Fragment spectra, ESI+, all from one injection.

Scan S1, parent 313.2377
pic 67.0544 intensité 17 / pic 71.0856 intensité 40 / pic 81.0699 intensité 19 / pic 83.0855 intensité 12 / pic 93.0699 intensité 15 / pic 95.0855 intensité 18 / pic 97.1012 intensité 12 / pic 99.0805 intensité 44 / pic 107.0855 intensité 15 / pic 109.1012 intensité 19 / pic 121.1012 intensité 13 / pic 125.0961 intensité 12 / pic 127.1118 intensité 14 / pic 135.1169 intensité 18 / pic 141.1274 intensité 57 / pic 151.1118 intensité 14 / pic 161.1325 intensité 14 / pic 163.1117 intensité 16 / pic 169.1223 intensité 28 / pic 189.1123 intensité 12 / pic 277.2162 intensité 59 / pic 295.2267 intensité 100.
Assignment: Main product ions: 295.2267 C18H31O3+, 277.2162 C18H29O2+, 99.0805 C6H11O+. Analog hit: FA 18:2;O | [M+H]+ | delta +15.9949 | +O. That gives C18H32O4 ([M+H]+). Suggests an extra oxygen (hydroxylated or oxidized form). Treat the relationship as a lead only. Elutes at 300 s.

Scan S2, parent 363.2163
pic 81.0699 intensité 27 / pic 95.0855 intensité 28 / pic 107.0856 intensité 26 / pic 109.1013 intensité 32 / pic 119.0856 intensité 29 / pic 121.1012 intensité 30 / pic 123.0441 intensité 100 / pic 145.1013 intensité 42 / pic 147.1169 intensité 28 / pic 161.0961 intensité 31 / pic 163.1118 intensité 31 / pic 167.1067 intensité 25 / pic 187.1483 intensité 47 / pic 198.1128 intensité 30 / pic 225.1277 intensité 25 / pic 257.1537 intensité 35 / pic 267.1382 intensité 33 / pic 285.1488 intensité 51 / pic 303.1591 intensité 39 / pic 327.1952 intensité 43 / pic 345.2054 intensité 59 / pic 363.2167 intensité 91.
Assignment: Fragment formulas: 345.2054 C21H29O4+, 285.1488 C18H21O3+, 123.0441 C7H7O2+. Likely formula C21H30O5 ([M+H]+, ion C21H31O5+). Elutes at 299 s.

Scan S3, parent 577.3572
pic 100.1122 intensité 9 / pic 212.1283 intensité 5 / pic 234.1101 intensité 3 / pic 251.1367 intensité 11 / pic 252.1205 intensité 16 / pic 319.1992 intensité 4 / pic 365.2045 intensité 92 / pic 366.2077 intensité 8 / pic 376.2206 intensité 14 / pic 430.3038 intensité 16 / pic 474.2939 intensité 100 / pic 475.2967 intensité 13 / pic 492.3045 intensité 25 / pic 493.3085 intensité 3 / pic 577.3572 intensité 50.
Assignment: Assigned ions: 492.3045 C24H43N3NaO6+, 474.2939 C24H41N3NaO5+, 430.3038 C23H41N3NaO3+, 365.2045 C17H30N2NaO5+. Likely formula C28H50N4O7 ([M+Na]+, ion C28H50N4NaO7+). Elutes at 299 s.

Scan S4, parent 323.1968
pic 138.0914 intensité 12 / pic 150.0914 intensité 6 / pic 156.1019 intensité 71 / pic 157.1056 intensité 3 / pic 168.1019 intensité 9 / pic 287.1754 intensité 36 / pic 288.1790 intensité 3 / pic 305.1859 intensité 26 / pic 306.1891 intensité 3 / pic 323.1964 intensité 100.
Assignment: Fragment formulas: 305.1859 C17H25N2O3+, 287.1754 C17H23N2O2+, 156.1019 C8H14NO2+. Ion formula probably C17H27N2O4+. Elutes at 298 s.

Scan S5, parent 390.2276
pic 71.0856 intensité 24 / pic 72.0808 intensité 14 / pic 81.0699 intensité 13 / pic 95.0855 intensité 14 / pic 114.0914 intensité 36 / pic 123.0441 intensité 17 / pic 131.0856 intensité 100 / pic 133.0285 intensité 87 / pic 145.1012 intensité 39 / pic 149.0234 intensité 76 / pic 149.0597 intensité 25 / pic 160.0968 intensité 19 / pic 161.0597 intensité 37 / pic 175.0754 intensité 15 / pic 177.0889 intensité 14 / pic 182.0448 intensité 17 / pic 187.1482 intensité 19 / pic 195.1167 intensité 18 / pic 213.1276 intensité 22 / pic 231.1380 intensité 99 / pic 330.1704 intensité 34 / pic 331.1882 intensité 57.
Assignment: Main product ions: 231.1380 C15H19O2+, 149.0234 C8H5O3+, 133.0285 C8H5O2+, 131.0856 C10H11+. The ion is C22H32NO5+. Elutes at 300 s.

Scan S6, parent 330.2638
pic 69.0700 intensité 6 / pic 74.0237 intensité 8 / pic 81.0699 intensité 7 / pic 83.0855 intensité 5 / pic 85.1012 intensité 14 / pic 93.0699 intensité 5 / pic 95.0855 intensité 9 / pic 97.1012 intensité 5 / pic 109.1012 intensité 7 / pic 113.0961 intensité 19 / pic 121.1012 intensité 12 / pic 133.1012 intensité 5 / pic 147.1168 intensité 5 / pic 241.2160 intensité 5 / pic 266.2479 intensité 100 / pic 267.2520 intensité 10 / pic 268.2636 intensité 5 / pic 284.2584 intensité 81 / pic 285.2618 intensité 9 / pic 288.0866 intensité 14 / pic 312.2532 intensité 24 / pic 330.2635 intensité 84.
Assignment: Likely formula C18H35NO4 ([M+H]+, ion C18H36NO4+). Elutes at 298 s.
Candidates for C18H35NO4 [M+H]+, with the chance of each: 2-aminooctadecanedioic acid, NC(CCCCCCCCCCCCCCCC(=O)O)C(=O)O 0.19; other 0.81

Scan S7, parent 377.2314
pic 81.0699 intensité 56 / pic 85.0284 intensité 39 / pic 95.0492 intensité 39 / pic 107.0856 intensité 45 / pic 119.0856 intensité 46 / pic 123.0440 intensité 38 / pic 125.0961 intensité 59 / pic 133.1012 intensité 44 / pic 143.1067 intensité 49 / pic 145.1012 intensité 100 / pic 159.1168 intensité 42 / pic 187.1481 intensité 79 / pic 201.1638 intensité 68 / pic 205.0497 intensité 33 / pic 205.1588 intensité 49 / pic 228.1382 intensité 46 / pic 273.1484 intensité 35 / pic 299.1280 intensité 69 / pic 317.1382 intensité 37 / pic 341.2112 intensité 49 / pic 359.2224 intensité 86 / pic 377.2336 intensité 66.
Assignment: Assigned ions: 359.2224 C22H31O4+, 187.1481 C14H19+, 145.1012 C11H13+. Ion formula probably C22H33O5+. Elutes at 300 s.

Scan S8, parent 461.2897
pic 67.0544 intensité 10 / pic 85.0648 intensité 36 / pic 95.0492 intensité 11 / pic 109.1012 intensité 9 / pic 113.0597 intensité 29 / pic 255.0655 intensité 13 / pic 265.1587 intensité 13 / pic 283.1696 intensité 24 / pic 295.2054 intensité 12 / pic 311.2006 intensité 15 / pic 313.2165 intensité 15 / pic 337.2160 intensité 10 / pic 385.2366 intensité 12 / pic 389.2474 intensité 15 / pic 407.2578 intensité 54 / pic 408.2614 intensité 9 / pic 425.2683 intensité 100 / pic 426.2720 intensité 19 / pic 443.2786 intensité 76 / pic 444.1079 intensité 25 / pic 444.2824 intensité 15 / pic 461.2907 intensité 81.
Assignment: Fragments: 443.2786 C27H39O5+, 425.2683 C27H37O4+, 407.2578 C27H35O3+. The ion is C27H41O6+. Elutes at 299 s.

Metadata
Acquired on: Q Exactive
Study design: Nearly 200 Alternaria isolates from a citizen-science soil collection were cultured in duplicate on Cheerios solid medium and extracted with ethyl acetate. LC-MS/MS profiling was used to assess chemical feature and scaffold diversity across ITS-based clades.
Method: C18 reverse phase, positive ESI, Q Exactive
Run type: pooled QC
Title: Chemical and Genetic Fungal Diversity
Tags: LCMS, ALTERNARIA
